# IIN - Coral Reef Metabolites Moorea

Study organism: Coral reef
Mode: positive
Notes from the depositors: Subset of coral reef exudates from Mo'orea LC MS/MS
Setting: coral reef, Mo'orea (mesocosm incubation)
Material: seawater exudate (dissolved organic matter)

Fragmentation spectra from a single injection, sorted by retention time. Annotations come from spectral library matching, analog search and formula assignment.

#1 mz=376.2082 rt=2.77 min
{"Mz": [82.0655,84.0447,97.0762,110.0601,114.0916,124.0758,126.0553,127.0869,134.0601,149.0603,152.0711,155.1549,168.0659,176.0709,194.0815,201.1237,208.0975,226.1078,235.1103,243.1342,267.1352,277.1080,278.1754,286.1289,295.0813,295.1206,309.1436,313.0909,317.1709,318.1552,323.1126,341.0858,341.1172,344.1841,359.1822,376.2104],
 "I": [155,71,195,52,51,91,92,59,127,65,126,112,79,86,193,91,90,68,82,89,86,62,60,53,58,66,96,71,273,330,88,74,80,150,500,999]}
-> Formula only (level 4): ion C16H30N3O7+; adduct uncertain.
Annotated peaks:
- 82.0655 C5H8N+
- 84.0447 C4H6NO+
- 97.0762 C5H9N2+
- 110.0601 C6H8NO+
- 114.0916 C6H12NO+
- 124.0758 C7H10NO+
- 126.0553 C6H8NO2+
- 127.0869 C6H11N2O+
- 134.0601 C8H8NO+
- 149.0603 C9H9O2+
- 152.0711 C8H10NO2+
- 155.1549 C9H19N2+
- 168.0659 C8H10NO3+
- 176.0709 C10H10NO2+
- 194.0815 C10H12NO3+
- 201.1237 C9H17N2O3+
- 226.1078 C11H16NO4+
- 243.1342 C11H19N2O4+
- 267.1352 C13H19N2O4+
- 286.1289 C13H20NO6+
- 317.1709 C14H25N2O6+
- 318.1552 C14H24NO7+
- 359.1822 C16H27N2O7+
- 376.2104 C16H30N3O7+ (precursor)

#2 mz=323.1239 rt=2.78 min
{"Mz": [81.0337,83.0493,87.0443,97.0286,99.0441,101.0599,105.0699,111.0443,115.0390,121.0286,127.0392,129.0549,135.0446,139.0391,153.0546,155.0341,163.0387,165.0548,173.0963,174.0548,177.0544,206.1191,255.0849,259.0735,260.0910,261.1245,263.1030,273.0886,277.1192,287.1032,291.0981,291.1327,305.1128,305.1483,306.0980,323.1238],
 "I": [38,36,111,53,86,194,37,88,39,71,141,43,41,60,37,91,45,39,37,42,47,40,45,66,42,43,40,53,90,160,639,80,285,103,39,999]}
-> Ion formula C15H19N2O6+; adduct and structure open. (p = 1.00).
Annotated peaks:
- 81.0337 C5H5O+
- 83.0493 C5H7O+
- 87.0443 C4H7O2+
- 97.0286 C5H5O2+
- 99.0441 C5H7O2+
- 101.0599 C5H9O2+
- 105.0699 C8H9+
- 111.0443 C6H7O2+
- 115.0390 C5H7O3+
- 121.0286 C7H5O2+
- 127.0392 C6H7O3+
- 129.0549 C6H9O3+
- 135.0446 C8H7O2+
- 139.0391 C7H7O3+
- 153.0546 C8H9O3+
- 155.0341 C7H7O4+
- 163.0387 C9H7O3+
- 165.0548 C9H9O3+
- 173.0963 C12H13O+
- 174.0548 C10H8NO2+
- 177.0544 C10H9O3+
- 260.0910 C14H14NO4+
- 261.1245 C14H17N2O3+
- 263.1030 C13H15N2O4+
- 277.1192 C14H17N2O4+
- 287.1032 C15H15N2O4+
- 291.0981 C14H15N2O5+
- 305.1128 C15H17N2O5+
- 306.0980 C15H16NO6+
- 323.1238 C15H19N2O6+ (precursor)

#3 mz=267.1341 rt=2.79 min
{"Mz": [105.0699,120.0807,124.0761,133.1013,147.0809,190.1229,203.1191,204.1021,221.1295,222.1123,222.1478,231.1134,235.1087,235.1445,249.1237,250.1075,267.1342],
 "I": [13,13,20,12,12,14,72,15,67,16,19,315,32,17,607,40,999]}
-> Ion formula C13H19N2O4+; adduct and structure open. (p = 0.99).
Annotated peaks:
- 203.1191 C12H15N2O+
- 221.1295 C12H17N2O2+
- 231.1134 C13H15N2O2+
- 235.1087 C12H15N2O3+
- 249.1237 C13H17N2O3+
- 250.1075 C13H16NO4+
- 267.1342 C13H19N2O4+ (precursor)

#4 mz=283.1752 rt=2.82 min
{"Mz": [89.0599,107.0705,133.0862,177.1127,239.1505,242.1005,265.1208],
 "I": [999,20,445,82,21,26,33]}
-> Hexaethylene glycol, C12H26O7, [M+H]+, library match (level 2). SMILES O(CCO)CCOCCOCCOCCOCCO. Class: Organic oxygen compounds > Organooxygen compounds.
Annotated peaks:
- 89.0599 C4H9O2+ from *CCOCCO
- 133.0862 C6H13O3+ from *CCOCCOCCO
- 177.1127 C8H17O4+ from *CCOCCOCCOCCO

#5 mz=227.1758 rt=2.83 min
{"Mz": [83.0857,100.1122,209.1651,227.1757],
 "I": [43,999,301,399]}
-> Ion formula C12H23N2O2+; adduct and structure open. (p = 1.00).
Annotated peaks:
- 83.0857 C6H11+
- 100.1122 C6H14N+
- 209.1651 C12H21N2O+
- 227.1757 C12H23N2O2+ (precursor)

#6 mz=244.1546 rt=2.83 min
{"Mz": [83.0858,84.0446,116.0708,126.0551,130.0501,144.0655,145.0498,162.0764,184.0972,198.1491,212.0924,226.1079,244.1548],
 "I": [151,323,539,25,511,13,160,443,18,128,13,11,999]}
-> Ion formula C12H22NO4+; adduct and structure open. Likely class: Carboxylic acids and derivatives. (p = 1.00).
Annotated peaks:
- 83.0858 C6H11+
- 84.0446 C4H6NO+
- 116.0708 C5H10NO2+
- 126.0551 C6H8NO2+
- 130.0501 C5H8NO3+
- 145.0498 C6H9O4+
- 162.0764 C6H12NO4+
- 198.1491 C11H20NO2+
- 244.1548 C12H22NO4+ (precursor)

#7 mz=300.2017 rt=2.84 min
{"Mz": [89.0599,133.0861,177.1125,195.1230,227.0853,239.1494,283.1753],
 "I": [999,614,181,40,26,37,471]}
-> Best structure, with high confidence: Hexaethylene glycol, OCCOCCOCCOCCOCCOCCO (C12H26O7, [M+NH4]+). Likely class: Organooxygen compounds. (p = 0.95).
Chance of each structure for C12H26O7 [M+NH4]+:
- Hexaethylene glycol, OCCOCCOCCOCCOCCOCCO (95%)
- not listed (5%)
Annotated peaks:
- 89.0599 C4H9O2+ from *CCOCCO
- 133.0861 C6H13O3+ from *CCOCCOCCO
- 283.1753 C12H27O7+

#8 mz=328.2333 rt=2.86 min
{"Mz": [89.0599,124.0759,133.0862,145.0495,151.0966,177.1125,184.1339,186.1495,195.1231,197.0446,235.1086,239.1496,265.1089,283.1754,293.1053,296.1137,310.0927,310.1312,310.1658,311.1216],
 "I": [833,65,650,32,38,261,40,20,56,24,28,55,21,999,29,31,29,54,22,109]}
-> C14H34NO7+; most likely C14H30O7 as [M+NH4]+. No structure assigned. Likely class: Organooxygen compounds. (p = 0.96).
Annotated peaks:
- 89.0599 C4H9O2+
- 133.0862 C6H13O3+
- 177.1125 C8H17O4+
- 195.1231 C8H19O5+
- 239.1496 C10H23O6+
- 283.1754 C12H27O7+

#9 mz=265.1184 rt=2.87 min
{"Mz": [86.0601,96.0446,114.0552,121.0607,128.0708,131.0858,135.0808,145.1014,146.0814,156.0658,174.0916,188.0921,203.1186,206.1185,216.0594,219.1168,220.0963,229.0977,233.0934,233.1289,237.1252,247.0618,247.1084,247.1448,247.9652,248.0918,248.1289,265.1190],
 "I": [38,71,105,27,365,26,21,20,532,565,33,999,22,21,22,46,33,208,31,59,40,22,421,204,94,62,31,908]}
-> Ion formula C13H17N2O4+; adduct and structure open. (p = 0.99).
Annotated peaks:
- 96.0446 C5H6NO+
- 114.0552 C5H8NO2+
- 128.0708 C6H10NO2+
- 146.0814 C6H12NO3+
- 156.0658 C7H10NO3+
- 188.0921 C8H14NO4+
- 229.0977 C13H13N2O2+
- 247.1084 C13H15N2O3+
- 248.0918 C13H14NO4+
- 265.1190 C13H17N2O4+ (precursor)

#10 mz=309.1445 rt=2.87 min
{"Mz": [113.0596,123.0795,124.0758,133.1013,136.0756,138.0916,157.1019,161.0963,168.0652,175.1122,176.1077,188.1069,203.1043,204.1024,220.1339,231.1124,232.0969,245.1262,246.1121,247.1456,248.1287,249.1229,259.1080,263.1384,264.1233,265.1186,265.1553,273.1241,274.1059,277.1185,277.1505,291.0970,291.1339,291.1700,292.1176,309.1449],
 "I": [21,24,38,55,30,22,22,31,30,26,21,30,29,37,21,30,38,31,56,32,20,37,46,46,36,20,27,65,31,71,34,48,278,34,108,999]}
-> Ion formula C15H21N2O5+; adduct and structure open. (p = 0.98).
Annotated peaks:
- 113.0596 C6H9O2+
- 124.0758 C7H10NO+
- 133.1013 C10H13+
- 136.0756 C8H10NO+
- 138.0916 C8H12NO+
- 157.1019 C12H13+
- 161.0963 C11H13O+
- 168.0652 C8H10NO3+
- 175.1122 C12H15O+
- 176.1077 C11H14NO+
- 188.1069 C12H14NO+
- 204.1024 C12H14NO2+
- 220.1339 C13H18NO2+
- 231.1124 C13H15N2O2+
- 232.0969 C13H14NO3+
- 246.1121 C14H16NO3+
- 248.1287 C14H18NO3+
- 249.1229 C13H17N2O3+
- 259.1080 C14H15N2O3+
- 263.1384 C14H19N2O3+
- 264.1233 C14H18NO4+
- 265.1186 C13H17N2O4+
- 265.1553 C14H21N2O3+
- 273.1241 C15H17N2O3+
- 277.1185 C14H17N2O4+
- 291.1339 C15H19N2O4+
- 292.1176 C15H18NO5+
- 309.1449 C15H21N2O5+ (precursor)

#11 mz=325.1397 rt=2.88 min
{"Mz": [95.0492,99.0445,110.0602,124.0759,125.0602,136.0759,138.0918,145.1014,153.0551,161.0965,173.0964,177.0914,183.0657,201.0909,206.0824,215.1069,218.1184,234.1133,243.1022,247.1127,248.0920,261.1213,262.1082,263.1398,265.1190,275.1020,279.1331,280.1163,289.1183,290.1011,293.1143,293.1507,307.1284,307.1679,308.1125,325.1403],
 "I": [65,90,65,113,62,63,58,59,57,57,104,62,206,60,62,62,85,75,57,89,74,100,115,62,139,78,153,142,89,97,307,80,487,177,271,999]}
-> Ion formula C15H21N2O6+; adduct and structure open. (p = 0.99).
Annotated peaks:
- 95.0492 C6H7O+
- 99.0445 C5H7O2+
- 110.0602 C6H8NO+
- 124.0759 C7H10NO+
- 125.0602 C7H9O2+
- 136.0759 C8H10NO+
- 138.0918 C8H12NO+
- 145.1014 C11H13+
- 153.0551 C8H9O3+
- 161.0965 C11H13O+
- 173.0964 C12H13O+
- 177.0914 C11H13O2+
- 183.0657 C9H11O4+
- 201.0909 C13H13O2+
- 215.1069 C14H15O2+
- 218.1184 C13H16NO2+
- 234.1133 C13H16NO3+
- 248.0920 C13H14NO4+
- 262.1082 C14H16NO4+
- 263.1398 C14H19N2O3+
- 265.1190 C13H17N2O4+
- 275.1020 C14H15N2O4+
- 289.1183 C15H17N2O4+
- 293.1143 C14H17N2O5+
- 307.1284 C15H19N2O5+
- 308.1125 C15H18NO6+
- 325.1403 C15H21N2O6+ (precursor)

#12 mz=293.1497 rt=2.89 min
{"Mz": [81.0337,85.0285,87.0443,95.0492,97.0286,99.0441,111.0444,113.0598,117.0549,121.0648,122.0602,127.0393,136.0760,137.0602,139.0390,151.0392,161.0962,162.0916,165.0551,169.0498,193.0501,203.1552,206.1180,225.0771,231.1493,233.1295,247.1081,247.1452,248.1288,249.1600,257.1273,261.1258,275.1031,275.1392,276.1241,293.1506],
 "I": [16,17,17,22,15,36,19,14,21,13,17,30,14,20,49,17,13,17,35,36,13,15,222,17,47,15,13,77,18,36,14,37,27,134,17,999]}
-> Ion formula C15H21N2O4+; adduct and structure open. (p = 0.99).
Annotated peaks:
- 81.0337 C5H5O+
- 85.0285 C4H5O2+
- 87.0443 C4H7O2+
- 95.0492 C6H7O+
- 97.0286 C5H5O2+
- 99.0441 C5H7O2+
- 111.0444 C6H7O2+
- 113.0598 C6H9O2+
- 117.0549 C5H9O3+
- 121.0648 C8H9O+
- 122.0602 C7H8NO+
- 127.0393 C6H7O3+
- 136.0760 C8H10NO+
- 137.0602 C8H9O2+
- 139.0390 C7H7O3+
- 151.0392 C8H7O3+
- 161.0962 C11H13O+
- 162.0916 C10H12NO+
- 165.0551 C9H9O3+
- 169.0498 C8H9O4+
- 193.0501 C10H9O4+
- 203.1552 C13H19N2+
- 206.1180 C12H16NO2+
- 231.1493 C14H19N2O+
- 233.1295 C13H17N2O2+
- 247.1081 C13H15N2O3+
- 247.1452 C14H19N2O2+
- 248.1288 C14H18NO3+
- 249.1600 C14H21N2O2+
- 275.1392 C15H19N2O3+
- 276.1241 C15H18NO4+
- 293.1506 C15H21N2O4+ (precursor)

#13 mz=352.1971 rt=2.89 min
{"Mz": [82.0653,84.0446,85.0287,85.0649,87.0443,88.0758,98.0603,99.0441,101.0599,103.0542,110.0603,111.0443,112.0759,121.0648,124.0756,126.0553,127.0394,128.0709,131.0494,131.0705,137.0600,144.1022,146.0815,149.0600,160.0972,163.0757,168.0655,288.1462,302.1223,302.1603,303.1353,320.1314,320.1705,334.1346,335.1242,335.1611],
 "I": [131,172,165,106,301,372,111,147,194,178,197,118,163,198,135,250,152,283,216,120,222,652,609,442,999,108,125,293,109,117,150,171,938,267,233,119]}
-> C15H30NO8+; most likely C15H29NO8 as [M+H]+. No structure assigned. Likely class: Organooxygen compounds. (p = 0.95).
Annotated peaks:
- 82.0653 C5H8N+
- 84.0446 C4H6NO+
- 85.0287 C4H5O2+
- 85.0649 C5H9O+
- 87.0443 C4H7O2+
- 88.0758 C4H10NO+
- 98.0603 C5H8NO+
- 99.0441 C5H7O2+
- 101.0599 C5H9O2+
- 103.0542 C8H7+
- 110.0603 C6H8NO+
- 111.0443 C6H7O2+
- 112.0759 C6H10NO+
- 121.0648 C8H9O+
- 124.0756 C7H10NO+
- 126.0553 C6H8NO2+
- 127.0394 C6H7O3+
- 128.0709 C6H10NO2+
- 131.0494 C9H7O+
- 131.0705 C6H11O3+
- 137.0600 C8H9O2+
- 144.1022 C7H14NO2+
- 146.0815 C6H12NO3+
- 149.0600 C9H9O2+
- 160.0972 C7H14NO3+
- 163.0757 C10H11O2+
- 168.0655 C8H10NO3+
- 302.1603 C14H24NO6+
- 320.1705 C14H26NO7+

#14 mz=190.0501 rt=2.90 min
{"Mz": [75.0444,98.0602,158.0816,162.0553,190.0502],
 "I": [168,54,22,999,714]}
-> C10H8NO3+; most likely C10H7NO3 as [M+H]+. No structure assigned. (p = 0.94).
Chance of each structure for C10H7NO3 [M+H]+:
- Kynurenic acid, O=C(O)c1cc(=O)c2ccccc2[nH]1 (26%)
- 8-hydroxy-2-quinolinecarboxylic acid, O=C(O)c1ccc2cccc(O)c2n1 (3%)
- not listed (71%)
Annotated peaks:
- 162.0553 C9H8NO2+
- 190.0502 C10H8NO3+ (precursor)

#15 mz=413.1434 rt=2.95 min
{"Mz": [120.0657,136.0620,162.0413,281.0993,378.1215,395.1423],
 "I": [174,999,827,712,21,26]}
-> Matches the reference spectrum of N6-Threonylcarbamoyladenosine. Formula C15H20N6O8, ion [M+H]+, structure n1cn(C2OC(CO)C(O)C2O)c2ncnc(NC(=O)NC(C(=O)O)C(C)O)c12. Compound class: Nucleosides, nucleotides, and analogues / Purine nucleosides.
Annotated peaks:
- 120.0657 C4H10NO3+ from *NC(C(=O)O)C(C)O
- 136.0620 C5H6N5+ protonated adenine
- 162.0413 C6H4N5O+
- 281.0993 C10H13N6O4+ from *n1cnc2c(NC(=O)NC(C(=O)O)C(C)O)ncnc21

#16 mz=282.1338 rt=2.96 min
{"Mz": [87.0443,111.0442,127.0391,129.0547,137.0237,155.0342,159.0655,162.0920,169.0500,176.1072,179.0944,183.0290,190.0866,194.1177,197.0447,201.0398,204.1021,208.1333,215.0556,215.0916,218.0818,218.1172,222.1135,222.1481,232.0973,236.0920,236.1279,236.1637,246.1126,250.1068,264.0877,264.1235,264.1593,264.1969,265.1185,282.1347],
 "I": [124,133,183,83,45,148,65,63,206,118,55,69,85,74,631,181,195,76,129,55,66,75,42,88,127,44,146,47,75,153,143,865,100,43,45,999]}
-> Ion formula C14H20NO5+; adduct and structure open. (p = 1.00).
Annotated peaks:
- 87.0443 C4H7O2+
- 111.0442 C6H7O2+
- 127.0391 C6H7O3+
- 129.0547 C6H9O3+
- 137.0237 C7H5O3+
- 155.0342 C7H7O4+
- 159.0655 C7H11O4+
- 162.0920 C10H12NO+
- 169.0500 C8H9O4+
- 176.1072 C11H14NO+
- 183.0290 C8H7O5+
- 190.0866 C11H12NO2+
- 194.1177 C11H16NO2+
- 197.0447 C9H9O5+
- 204.1021 C12H14NO2+
- 208.1333 C12H18NO2+
- 215.0916 C10H15O5+
- 218.0818 C12H12NO3+
- 218.1172 C13H16NO2+
- 222.1135 C12H16NO3+
- 232.0973 C13H14NO3+
- 236.0920 C12H14NO4+
- 236.1279 C13H18NO3+
- 246.1126 C14H16NO3+
- 250.1068 C13H16NO4+
- 264.1235 C14H18NO4+
- 282.1347 C14H20NO5+ (precursor)

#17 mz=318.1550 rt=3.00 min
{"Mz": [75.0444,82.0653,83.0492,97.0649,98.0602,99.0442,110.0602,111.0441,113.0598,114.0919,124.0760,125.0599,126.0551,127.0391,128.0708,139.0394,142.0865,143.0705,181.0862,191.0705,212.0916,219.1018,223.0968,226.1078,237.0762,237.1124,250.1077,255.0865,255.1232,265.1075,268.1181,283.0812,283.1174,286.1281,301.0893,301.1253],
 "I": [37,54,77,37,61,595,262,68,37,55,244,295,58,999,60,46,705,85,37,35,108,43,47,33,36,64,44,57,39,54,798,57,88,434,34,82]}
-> Ion formula C14H24NO7+; adduct and structure open. (p = 0.99).
Annotated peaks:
- 82.0653 C5H8N+
- 83.0492 C5H7O+
- 98.0602 C5H8NO+
- 99.0442 C5H7O2+
- 110.0602 C6H8NO+
- 111.0441 C6H7O2+
- 114.0919 C6H12NO+
- 124.0760 C7H10NO+
- 125.0599 C7H9O2+
- 126.0551 C6H8NO2+
- 127.0391 C6H7O3+
- 128.0708 C6H10NO2+
- 139.0394 C7H7O3+
- 142.0865 C7H12NO2+
- 143.0705 C7H11O3+
- 212.0916 C10H14NO4+
- 219.1018 C13H15O3+
- 223.0968 C12H15O4+
- 237.1124 C13H17O4+
- 250.1077 C13H16NO4+
- 255.0865 C12H15O6+
- 265.1075 C14H17O5+
- 268.1181 C13H18NO5+
- 283.1174 C14H19O6+
- 286.1281 C13H20NO6+

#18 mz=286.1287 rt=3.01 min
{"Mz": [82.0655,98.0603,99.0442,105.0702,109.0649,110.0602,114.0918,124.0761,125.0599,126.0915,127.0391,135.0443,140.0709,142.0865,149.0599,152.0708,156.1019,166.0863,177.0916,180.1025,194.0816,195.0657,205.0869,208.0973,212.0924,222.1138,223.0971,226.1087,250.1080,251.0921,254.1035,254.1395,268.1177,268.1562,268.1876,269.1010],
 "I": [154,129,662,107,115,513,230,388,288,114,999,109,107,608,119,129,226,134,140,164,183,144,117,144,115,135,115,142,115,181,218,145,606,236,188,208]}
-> No annotation.
